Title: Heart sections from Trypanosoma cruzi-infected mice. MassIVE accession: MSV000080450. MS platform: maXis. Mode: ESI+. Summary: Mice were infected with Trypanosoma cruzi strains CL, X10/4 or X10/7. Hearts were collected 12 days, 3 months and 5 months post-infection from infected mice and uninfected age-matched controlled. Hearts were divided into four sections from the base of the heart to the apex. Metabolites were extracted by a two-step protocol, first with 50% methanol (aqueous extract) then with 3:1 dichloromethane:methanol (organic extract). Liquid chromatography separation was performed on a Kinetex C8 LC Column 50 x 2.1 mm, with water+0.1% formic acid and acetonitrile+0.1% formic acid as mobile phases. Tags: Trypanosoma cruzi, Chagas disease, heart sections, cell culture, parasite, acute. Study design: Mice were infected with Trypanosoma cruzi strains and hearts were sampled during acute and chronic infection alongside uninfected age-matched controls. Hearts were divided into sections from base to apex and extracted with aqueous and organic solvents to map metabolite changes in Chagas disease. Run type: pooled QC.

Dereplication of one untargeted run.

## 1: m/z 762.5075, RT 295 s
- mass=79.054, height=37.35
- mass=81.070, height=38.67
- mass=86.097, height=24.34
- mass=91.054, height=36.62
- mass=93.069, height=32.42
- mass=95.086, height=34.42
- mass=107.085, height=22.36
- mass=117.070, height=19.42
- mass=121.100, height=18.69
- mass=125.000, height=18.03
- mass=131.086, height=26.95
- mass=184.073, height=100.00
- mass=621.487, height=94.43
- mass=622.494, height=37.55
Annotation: Ion formula C43H73NO8P+; adduct and structure open. Likely class: Glycerophospholipids. (p = 1.00).
Assigned peaks: 79.054 = C6H7+; 81.070 = C6H9+; 86.097 = C5H12N+; 91.054 = C7H7+; 93.069 = C7H9+; 95.086 = C7H11+; 107.085 = C8H11+; 117.070 = C9H9+; 121.100 = C9H13+; 131.086 = C10H11+; 621.487 = C41H65O4+

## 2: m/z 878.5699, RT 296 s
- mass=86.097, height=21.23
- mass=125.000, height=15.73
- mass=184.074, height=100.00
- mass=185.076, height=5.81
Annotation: PC 44:12, C52H80NO8P, [M+H]+; phosphatidylcholine by its class-specific fragments.
Assigned peaks: 86.097 = C5H12N+

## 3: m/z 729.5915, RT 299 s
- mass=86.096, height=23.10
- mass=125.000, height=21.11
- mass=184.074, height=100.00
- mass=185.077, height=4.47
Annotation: Lipid: SM 36:2;O2 (C41H81N2O6P, [M+H]+).
Assigned peaks: 86.096 = C5H12N+

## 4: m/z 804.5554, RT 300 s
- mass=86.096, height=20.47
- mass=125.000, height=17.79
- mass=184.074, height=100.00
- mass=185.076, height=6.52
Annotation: Fragments are those of a phosphatidylcholine. Mass fits PC 38:7, C46H78NO8P, as [M+H]+.
Assigned peaks: 86.096 = C5H12N+

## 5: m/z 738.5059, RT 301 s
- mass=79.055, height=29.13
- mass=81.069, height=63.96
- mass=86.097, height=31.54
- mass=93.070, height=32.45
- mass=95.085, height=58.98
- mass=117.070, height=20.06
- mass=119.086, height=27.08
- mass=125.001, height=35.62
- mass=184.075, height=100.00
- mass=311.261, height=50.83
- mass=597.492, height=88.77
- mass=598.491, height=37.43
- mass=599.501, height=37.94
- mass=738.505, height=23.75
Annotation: Ion formula C41H73NO8P+; adduct and structure open. (p = 0.99).
Assigned peaks: 79.055 = C6H7+; 81.069 = C6H9+; 86.097 = C5H12N+; 93.070 = C7H9+; 95.085 = C7H11+; 117.070 = C9H9+; 119.086 = C9H11+; 311.261 = C22H33N+•; 599.501 = C39H67O4+; 738.505 = C41H73NO8P+ (precursor)

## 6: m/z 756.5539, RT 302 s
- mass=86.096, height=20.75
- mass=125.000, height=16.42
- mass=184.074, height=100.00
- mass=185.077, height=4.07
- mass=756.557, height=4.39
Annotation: Level 3: PC 34:3 | C42H78NO8P | [M+H]+. Only the total of carbons and double bonds is known.
Assigned peaks: 86.096 = C5H12N+; 756.557 = C42H79NO8P+ (precursor)

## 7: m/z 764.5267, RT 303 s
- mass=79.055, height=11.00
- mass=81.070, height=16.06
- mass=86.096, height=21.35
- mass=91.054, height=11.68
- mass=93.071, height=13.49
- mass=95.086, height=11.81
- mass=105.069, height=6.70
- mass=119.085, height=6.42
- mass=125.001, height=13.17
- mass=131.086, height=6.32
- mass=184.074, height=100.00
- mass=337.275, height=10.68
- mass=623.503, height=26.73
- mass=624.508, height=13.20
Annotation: Ion formula C43H75NO8P+; adduct and structure open. Likely class: Glycerophospholipids. (p = 1.00).
Assigned peaks: 79.055 = C6H7+; 81.070 = C6H9+; 86.096 = C5H12N+; 91.054 = C7H7+; 93.071 = C7H9+; 95.086 = C7H11+; 105.069 = C8H9+; 119.085 = C9H11+; 131.086 = C10H11+; 337.275 = C21H37O3+; 623.503 = C41H67O4+

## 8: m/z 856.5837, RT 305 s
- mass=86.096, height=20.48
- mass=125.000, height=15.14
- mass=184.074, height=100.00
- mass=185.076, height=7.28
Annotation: Lipid: PC 42:9 (C50H82NO8P, [M+H]+).
Assigned peaks: 86.096 = C5H12N+

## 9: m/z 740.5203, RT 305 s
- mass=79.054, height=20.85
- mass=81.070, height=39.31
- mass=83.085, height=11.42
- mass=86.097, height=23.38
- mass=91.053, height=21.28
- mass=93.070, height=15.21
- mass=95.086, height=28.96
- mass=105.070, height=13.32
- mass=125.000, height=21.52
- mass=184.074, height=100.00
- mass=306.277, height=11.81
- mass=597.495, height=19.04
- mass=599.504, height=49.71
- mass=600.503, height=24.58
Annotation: Ion formula C41H75NO8P+; adduct and structure open. (p = 1.00).
Assigned peaks: 79.054 = C6H7+; 81.070 = C6H9+; 86.097 = C5H12N+; 93.070 = C7H9+; 95.086 = C7H11+; 105.070 = C8H9+; 599.504 = C39H67O4+

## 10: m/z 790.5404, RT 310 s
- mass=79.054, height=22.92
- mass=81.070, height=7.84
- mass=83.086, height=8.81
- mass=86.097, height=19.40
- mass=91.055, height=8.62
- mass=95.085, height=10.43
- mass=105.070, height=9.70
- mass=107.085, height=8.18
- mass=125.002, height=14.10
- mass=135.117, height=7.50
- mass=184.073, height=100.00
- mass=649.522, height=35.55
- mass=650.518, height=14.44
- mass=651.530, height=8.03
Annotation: Ion formula C45H77NO8P+; adduct and structure open. Likely class: Glycerophospholipids. (p = 0.98).
Assigned peaks: 79.054 = C6H7+; 81.070 = C6H9+; 83.086 = C6H11+; 86.097 = C5H12N+; 91.055 = C7H7+; 95.085 = C7H11+; 105.070 = C8H9+; 107.085 = C8H11+; 135.117 = C10H15+; 649.522 = C43H69O4+

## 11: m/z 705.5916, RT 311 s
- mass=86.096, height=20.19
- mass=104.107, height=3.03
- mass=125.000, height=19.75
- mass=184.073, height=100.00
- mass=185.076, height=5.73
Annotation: sphingomyelin; SM 34:0;O2; C39H81N2O6P; [M+H]+.
Assigned peaks: 86.096 = C5H12N+

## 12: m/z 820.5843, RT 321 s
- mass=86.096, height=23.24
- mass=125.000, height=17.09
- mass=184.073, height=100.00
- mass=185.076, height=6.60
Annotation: Ion formula C47H83NO8P+; adduct and structure open. Likely class: Glycerophospholipids. (p = 0.99).
Assigned peaks: 86.096 = C5H12N+

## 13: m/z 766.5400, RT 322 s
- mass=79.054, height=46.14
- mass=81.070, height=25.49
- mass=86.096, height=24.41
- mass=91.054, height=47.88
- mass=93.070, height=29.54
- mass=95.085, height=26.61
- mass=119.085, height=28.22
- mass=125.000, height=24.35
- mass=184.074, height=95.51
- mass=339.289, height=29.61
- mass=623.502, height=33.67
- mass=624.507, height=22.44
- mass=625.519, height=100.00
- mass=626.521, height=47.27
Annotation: Ion formula C43H77NO8P+; adduct and structure open. Likely class: Glycerophospholipids. (p = 0.99).
Assigned peaks: 79.054 = C6H7+; 81.070 = C6H9+; 86.096 = C5H12N+; 91.054 = C7H7+; 93.070 = C7H9+; 95.085 = C7H11+; 119.085 = C9H11+; 339.289 = C21H39O3+; 625.519 = C41H69O4+

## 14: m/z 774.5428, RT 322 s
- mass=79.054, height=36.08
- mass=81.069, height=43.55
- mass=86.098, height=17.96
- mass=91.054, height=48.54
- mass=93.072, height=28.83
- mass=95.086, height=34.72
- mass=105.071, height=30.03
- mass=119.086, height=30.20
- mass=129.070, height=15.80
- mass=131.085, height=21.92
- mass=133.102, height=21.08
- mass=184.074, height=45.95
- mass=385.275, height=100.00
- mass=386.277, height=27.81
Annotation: Ion formula C45H77NO7P+; adduct and structure open. Likely class: Glycerophospholipids. (p = 0.94).
Assigned peaks: 79.054 = C6H7+; 81.069 = C6H9+; 91.054 = C7H7+; 95.086 = C7H11+; 105.071 = C8H9+; 119.086 = C9H11+; 129.070 = C10H9+; 131.085 = C10H11+; 133.102 = C10H13+; 385.275 = C25H37O3+

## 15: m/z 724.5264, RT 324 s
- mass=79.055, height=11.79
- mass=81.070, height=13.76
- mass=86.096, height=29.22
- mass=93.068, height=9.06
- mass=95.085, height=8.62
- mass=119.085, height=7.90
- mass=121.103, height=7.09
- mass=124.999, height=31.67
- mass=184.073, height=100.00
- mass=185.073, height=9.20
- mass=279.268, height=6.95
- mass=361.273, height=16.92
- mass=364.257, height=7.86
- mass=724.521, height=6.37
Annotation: Ion formula C41H75NO7P+; adduct and structure open. Likely class: Glycerophospholipids. (p = 0.92).
Assigned peaks: 79.055 = C6H7+; 81.070 = C6H9+; 86.096 = C5H12N+; 95.085 = C7H11+; 119.085 = C9H11+; 279.268 = C19H35O+; 361.273 = C23H37O3+; 724.521 = C41H75NO7P+ (precursor)

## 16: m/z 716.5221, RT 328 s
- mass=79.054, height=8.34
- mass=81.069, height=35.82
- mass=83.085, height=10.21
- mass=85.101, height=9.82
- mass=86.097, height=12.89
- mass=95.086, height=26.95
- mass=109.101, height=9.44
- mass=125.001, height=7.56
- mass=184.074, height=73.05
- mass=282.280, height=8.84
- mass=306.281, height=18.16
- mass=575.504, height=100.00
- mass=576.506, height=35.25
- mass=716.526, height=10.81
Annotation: Ion formula C39H75NO8P+; adduct and structure open. Likely class: Glycerophospholipids. (p = 1.00).
Assigned peaks: 79.054 = C6H7+; 81.069 = C6H9+; 83.085 = C6H11+; 85.101 = C6H13+; 86.097 = C5H12N+; 95.086 = C7H11+; 109.101 = C8H13+; 282.280 = C18H36NO+; 306.281 = C20H36NO+; 575.504 = C37H67O4+; 716.526 = C39H75NO8P+ (precursor)

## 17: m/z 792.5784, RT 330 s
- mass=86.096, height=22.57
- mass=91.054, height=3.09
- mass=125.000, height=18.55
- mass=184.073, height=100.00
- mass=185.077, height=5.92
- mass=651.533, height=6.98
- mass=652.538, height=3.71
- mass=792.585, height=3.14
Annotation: [M+H]+ of PC 34:1;O2, C42H82NO10P. (p = 0.91).
Assigned peaks: 86.096 = C5H12N+; 651.533 = C36H76O7P+

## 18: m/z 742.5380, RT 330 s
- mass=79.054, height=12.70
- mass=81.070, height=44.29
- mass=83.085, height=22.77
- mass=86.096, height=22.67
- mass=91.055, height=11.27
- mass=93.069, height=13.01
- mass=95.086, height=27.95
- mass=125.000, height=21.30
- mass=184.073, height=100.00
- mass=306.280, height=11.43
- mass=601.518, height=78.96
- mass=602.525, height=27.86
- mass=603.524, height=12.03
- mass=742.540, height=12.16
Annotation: Ion formula C41H77NO8P+; adduct and structure open. Likely class: Glycerophospholipids. (p = 1.00).
Assigned peaks: 79.054 = C6H7+; 81.070 = C6H9+; 83.085 = C6H11+; 86.096 = C5H12N+; 91.055 = C7H7+; 93.069 = C7H9+; 95.086 = C7H11+; 306.280 = C20H36NO+; 601.518 = C39H69O4+; 602.525 = C35H73NO4P+; 742.540 = C41H77NO8P+ (precursor)

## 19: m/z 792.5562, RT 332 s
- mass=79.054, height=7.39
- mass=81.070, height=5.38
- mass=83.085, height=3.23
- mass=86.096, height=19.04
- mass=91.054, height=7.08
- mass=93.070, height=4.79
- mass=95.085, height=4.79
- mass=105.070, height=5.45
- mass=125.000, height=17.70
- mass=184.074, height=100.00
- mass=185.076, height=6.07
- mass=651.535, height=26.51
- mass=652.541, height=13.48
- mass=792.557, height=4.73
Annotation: The ion is best explained as C45H79NO8P+.
Assigned peaks: 79.054 = C6H7+; 81.070 = C6H9+; 86.096 = C5H12N+; 91.054 = C7H7+; 93.070 = C7H9+; 95.085 = C7H11+; 105.070 = C8H9+; 651.535 = C43H71O4+; 792.557 = C45H79NO8P+ (precursor)

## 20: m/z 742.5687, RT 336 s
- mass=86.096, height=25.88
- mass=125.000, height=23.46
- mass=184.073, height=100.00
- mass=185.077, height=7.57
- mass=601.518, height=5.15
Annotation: Unassigned.

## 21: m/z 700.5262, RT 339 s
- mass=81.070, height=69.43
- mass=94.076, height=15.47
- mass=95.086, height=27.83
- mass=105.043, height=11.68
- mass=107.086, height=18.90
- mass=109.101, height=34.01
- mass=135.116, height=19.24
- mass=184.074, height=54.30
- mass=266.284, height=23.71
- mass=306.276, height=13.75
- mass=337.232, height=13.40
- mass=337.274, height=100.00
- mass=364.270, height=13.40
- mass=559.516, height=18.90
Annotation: Ion formula C39H75NO7P+; adduct and structure open. Likely class: Glycerophospholipids. (p = 0.97).
Assigned peaks: 81.070 = C6H9+; 95.086 = C7H11+; 107.086 = C8H11+; 109.101 = C8H13+; 135.116 = C10H15+; 266.284 = C18H36N+; 337.274 = C21H37O3+

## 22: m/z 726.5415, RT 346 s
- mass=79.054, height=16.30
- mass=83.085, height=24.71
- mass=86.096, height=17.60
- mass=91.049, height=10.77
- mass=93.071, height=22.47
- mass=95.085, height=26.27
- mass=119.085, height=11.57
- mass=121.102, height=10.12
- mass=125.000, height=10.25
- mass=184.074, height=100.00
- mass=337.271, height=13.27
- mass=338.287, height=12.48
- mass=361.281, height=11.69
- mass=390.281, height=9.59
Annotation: Ion formula probably C41H77NO7P+. Likely class: Glycerophospholipids. (p = 0.61).
Assigned peaks: 79.054 = C6H7+; 86.096 = C5H12N+; 95.085 = C7H11+; 119.085 = C9H11+; 121.102 = C9H13+

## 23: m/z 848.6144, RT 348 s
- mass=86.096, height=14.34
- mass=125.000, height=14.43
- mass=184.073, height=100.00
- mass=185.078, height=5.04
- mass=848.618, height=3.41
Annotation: Ion formula C49H87NO8P+; adduct and structure open. (p = 0.99).
Assigned peaks: 86.096 = C5H12N+; 848.618 = C49H87NO8P+ (precursor)

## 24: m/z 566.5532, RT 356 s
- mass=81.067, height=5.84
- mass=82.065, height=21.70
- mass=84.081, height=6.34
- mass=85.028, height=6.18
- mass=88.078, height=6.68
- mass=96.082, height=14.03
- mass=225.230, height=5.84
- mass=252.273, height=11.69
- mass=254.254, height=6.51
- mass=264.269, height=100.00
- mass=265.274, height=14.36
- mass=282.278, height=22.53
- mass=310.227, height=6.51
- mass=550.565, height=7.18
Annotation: [M+H]+ of Cer 18:1;O2/18:0, C36H71NO3 (rule-based lipid annotation).
Assigned peaks: 82.065 = C5H8N+; 84.081 = C5H10N+; 85.028 = C4H5O2+; 264.269 = C18H34N+; 282.278 = C18H36NO+

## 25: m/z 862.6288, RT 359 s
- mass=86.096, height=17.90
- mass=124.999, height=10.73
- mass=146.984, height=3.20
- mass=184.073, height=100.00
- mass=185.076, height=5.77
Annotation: Ion C50H89NO8P+, likely [M+H]+ of C50H88NO8P; structure open. Likely class: Glycerophospholipids. (p = 0.93).
Assigned peaks: 86.096 = C5H12N+

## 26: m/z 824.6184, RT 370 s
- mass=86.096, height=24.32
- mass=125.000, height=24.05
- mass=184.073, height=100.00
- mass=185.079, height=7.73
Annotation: Ion formula C47H87NO8P+; adduct and structure open. (p = 0.99).
Assigned peaks: 86.096 = C5H12N+

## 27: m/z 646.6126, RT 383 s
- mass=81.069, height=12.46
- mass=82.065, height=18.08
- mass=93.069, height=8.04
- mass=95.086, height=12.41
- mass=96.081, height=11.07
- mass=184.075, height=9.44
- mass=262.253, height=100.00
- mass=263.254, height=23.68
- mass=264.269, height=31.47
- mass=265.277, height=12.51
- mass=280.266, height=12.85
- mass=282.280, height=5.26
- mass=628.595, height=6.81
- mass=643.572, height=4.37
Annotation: ceramide; Cer 42:3;O2; C42H79NO3; [M+H]+.
Assigned peaks: 82.065 = C5H8N+; 93.069 = C7H9+; 95.086 = C7H11+; 96.081 = C6H10N+; 262.253 = C18H32N+; 264.269 = C18H34N+; 282.280 = C18H36NO+

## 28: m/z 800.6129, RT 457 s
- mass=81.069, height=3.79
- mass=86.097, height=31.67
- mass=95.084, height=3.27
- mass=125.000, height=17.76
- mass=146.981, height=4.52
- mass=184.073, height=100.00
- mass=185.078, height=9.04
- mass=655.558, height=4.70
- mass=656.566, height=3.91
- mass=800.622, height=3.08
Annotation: Ion C45H87NO8P+, likely [M+H]+ of C45H86NO8P; structure open. (p = 0.96).
Assigned peaks: 86.097 = C5H12N+; 800.622 = C45H87NO8P+ (precursor)
